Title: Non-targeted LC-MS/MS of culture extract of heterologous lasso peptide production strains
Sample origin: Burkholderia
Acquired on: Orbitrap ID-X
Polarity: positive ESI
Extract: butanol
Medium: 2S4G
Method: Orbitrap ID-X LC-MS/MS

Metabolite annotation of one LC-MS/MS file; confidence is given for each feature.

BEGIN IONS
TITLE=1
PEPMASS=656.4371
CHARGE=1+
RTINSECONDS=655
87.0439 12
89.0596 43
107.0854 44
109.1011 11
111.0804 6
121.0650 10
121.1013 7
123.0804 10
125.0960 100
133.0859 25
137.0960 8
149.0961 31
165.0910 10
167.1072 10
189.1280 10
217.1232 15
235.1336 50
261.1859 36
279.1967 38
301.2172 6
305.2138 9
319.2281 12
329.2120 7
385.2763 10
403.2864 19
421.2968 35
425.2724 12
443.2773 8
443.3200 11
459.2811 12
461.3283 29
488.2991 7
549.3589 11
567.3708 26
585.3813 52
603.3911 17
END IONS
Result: Fragment formulas: 235.1336 C14H19O3+, 125.0960 C8H13O+, 107.0854 C8H11+. C35H62NO10+; most likely C35H58O10 as [M+NH4]+. No structure assigned. (p = 0.99)

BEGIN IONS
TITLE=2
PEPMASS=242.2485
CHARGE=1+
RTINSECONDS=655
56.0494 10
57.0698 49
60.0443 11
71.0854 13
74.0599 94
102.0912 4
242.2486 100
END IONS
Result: C15H32NO+; most likely C15H31NO as [M+H]+. No structure assigned. (p = 0.75).
Ranked candidates for C15H31NO [M+H]+: N-dodecyl-N-methylacetamide, CCCCCCCCCCCCN(C)C(C)=O 0.24 | N-tridecylacetamide, CCCCCCCCCCCCCNC(C)=O 0.08 | something else 0.68

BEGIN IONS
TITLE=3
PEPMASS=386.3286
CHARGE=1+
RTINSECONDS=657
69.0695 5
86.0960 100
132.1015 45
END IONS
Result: Composition C22H44NO4+; not identified further. Likely class: Carboxylic acids and derivatives. (p = 1.00)

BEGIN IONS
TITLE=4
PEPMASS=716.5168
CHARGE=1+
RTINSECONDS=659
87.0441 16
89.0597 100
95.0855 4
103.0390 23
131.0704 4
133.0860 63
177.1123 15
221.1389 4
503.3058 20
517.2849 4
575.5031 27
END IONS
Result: Fragments: 503.3058 C22H47O12+, 177.1123 C8H17O4+, 133.0860 C6H13O3+, 103.0390 C4H7O3+, 89.0597 C4H9O2+, 87.0441 C4H7O2+. C35H74NO13+; most likely C35H70O13 as [M+NH4]+. No structure assigned. Likely class: Carboxylic acids and derivatives. (p = 0.90).
Ranked candidates for C35H70O13 [M+NH4]+: CCCCCCCCCCCCCOCCOCCOCCOCCOCCOCCOCCOCCOCCOCCOCC(=O)O 0.23 | CCCCCCCCCOCCOCCOCCOCCOCCOCCOCCOCCOCCOCCOCC(=O)OC(C)(C)C (in silico) 0.05 | something else 0.72

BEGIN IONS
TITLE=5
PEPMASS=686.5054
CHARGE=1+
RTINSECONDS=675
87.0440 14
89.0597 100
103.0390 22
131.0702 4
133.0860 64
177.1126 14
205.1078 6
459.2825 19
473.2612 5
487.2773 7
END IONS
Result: C34H72NO12+; most likely C34H68O12 as [M+NH4]+. No structure assigned. (p = 0.98).
Ranked candidates for C34H68O12 [M+NH4]+: CCCCCCCCCCCCCC(=O)OCCOCCOCCOCCOCCOCCOCCOCCOCCOCCO 0.48 | CCCCCCCCCCCCCCOCCOCCOCCOCCOCCOCCOCCOCCOCCOCC(=O)O 0.03 | something else 0.49

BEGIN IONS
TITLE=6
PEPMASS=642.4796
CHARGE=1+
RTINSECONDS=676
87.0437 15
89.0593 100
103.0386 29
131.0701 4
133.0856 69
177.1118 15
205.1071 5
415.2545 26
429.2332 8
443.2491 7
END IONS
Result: C32H68NO11+; most likely C32H64O11 as [M+NH4]+. No structure assigned. Likely class: Carboxylic acids and derivatives. (p = 0.98).
Ranked candidates for C32H64O11 [M+NH4]+: CCCCCCCCCCCCCCOC(=O)COCCOCCOCCOCCOCCOCCOCCOCCO (in silico) 0.10 | CCCCCCCCCCOCCOCCOCCOCCOCCOCCOCCOCCOCC(=O)OC(C)(C)C 0.04 | something else 0.86

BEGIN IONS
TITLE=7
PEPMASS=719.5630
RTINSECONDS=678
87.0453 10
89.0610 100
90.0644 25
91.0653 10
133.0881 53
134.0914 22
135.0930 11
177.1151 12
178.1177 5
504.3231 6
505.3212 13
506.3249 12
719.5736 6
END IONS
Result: No confident match or formula.

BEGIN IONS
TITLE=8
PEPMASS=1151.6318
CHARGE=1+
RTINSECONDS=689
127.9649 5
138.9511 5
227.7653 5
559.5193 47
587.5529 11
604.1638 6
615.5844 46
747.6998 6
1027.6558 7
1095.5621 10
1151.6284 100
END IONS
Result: Unassigned.

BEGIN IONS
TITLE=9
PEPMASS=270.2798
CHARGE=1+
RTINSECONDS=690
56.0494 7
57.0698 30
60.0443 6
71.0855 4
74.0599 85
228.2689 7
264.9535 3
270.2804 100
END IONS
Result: C17H36NO+; most likely C17H35NO as [M+H]+. No structure assigned. Likely class: Carboxylic acids and derivatives. (p = 0.94).
Ranked candidates for C17H35NO [M+H]+: N-methyl-N-tetradecylacetamide, CCCCCCCCCCCCCCN(C)C(C)=O 0.46 | something else 0.54

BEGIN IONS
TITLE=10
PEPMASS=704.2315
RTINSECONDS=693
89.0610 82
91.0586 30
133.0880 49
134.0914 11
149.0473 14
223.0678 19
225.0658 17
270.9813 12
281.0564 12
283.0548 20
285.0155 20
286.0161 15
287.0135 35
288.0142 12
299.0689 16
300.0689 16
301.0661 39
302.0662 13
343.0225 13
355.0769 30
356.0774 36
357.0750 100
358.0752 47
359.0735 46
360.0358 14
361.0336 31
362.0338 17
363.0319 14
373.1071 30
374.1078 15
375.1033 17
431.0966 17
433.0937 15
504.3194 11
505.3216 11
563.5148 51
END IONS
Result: Unknown.

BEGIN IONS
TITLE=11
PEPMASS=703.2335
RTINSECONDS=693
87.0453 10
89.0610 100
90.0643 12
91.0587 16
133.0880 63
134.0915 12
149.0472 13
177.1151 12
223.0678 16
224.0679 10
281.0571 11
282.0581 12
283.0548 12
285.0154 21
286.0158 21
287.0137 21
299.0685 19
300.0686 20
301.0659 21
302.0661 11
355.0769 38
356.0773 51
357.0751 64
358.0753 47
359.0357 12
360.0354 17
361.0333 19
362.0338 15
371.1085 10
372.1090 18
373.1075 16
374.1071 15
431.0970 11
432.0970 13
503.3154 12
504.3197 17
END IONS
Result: No confident match or formula.

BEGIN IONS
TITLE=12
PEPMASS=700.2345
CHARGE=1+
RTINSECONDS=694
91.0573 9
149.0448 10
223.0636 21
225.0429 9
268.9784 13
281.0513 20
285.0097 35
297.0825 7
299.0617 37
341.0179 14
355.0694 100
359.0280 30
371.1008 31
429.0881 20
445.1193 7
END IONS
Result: No confident match or formula.

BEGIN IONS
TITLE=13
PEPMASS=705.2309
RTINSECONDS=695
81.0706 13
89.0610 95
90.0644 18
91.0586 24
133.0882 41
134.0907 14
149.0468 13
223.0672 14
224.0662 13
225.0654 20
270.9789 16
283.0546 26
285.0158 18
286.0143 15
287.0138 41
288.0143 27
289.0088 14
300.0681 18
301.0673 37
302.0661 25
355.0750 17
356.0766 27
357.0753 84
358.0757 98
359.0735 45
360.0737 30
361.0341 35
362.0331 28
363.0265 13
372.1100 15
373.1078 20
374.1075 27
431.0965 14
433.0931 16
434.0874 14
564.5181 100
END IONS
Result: No confident match or formula.

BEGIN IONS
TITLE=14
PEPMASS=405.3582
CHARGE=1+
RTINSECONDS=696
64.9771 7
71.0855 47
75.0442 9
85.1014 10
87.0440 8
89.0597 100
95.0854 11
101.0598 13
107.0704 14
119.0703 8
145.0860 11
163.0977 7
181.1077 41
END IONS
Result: Assigned ions: 181.1077 C7H17O5+, 107.0704 C4H11O3+, 71.0855 C5H11+. C23H49O5+; most likely C23H48O5 as [M+H]+. No structure assigned. Likely class: Glycerolipids. (p = 0.99).
Ranked candidates for C23H48O5 [M+H]+: CCCCCCCCCCCCCCCCOCC(O)COCCOCCO (in silico) 0.09 | 3-(3-hexadecoxy-2-methoxypropoxy)propane-1,2-diol, CCCCCCCCCCCCCCCCOCC(COCC(O)CO)OC 0.03 | 1-octoxy-3-[2-(2-octoxyethoxy)ethoxy]propan-2-ol, CCCCCCCCOCCOCCOCC(O)COCCCCCCCC 0.03 | something else 0.85

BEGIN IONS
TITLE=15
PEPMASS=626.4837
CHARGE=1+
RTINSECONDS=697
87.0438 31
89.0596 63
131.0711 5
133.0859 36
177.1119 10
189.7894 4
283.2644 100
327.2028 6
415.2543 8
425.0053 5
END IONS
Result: Fragments: 283.2644 C18H35O2+, 89.0596 C4H9O2+. C32H68NO10+; most likely C32H64O10 as [M+NH4]+. No structure assigned. (p = 0.97).
Ranked candidates for C32H64O10 [M+NH4]+: CCCCCCCCCCCCCCCC(=O)OCCOCCOCCOCCOCCOCCOCCOCCO 0.48 | something else 0.52

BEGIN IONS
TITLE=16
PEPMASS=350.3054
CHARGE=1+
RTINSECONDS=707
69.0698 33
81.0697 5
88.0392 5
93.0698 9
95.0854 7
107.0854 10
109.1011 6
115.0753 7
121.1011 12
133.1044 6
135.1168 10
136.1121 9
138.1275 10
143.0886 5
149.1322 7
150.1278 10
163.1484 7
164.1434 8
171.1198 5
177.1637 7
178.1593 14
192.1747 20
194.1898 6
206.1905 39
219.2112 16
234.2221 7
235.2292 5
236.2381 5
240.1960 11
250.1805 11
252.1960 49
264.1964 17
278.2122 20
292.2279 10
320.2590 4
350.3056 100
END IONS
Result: Main product ions: 278.2122 C17H28NO2+, 264.1964 C16H26NO2+, 252.1960 C15H26NO2+, 206.1905 C14H24N+, 192.1747 C13H22N+, 69.0698 C5H9+. C22H40NO2+; most likely C22H39NO2 as [M+H]+. No structure assigned. (p = 0.83)

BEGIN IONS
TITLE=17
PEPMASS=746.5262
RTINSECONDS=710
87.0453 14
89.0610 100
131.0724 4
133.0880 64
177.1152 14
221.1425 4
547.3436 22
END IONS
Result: No annotation.

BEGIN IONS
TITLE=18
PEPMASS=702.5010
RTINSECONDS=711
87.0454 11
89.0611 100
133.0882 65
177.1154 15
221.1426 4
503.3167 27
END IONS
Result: Unknown.
